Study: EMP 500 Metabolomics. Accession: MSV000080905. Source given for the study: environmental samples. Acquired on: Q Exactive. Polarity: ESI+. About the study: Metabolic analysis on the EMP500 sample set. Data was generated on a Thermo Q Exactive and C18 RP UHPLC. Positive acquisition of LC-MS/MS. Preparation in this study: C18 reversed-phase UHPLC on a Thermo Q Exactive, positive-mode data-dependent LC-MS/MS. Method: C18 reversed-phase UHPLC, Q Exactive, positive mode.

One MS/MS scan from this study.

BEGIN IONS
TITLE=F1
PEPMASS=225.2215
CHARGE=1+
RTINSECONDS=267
85.1013 999 C6H13+
113.0961 824 C7H13O+
184.0247 619
95.0855 387 C7H11+
57.0704 315 C4H9+
81.0701 303 C6H9+
142.9978 301
109.1012 287 C8H13+
161.9695 195
69.0702 183 C5H9+
123.1168 171 C9H15+
97.1012 155 C7H13+
83.0857 148 C6H11+
156.9755 147
225.2218 145 C15H29O+ precursor
201.9744 122
55.0549 79 C4H7+
67.0546 77 C5H7+
END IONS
Composition C15H29O+; not identified further.
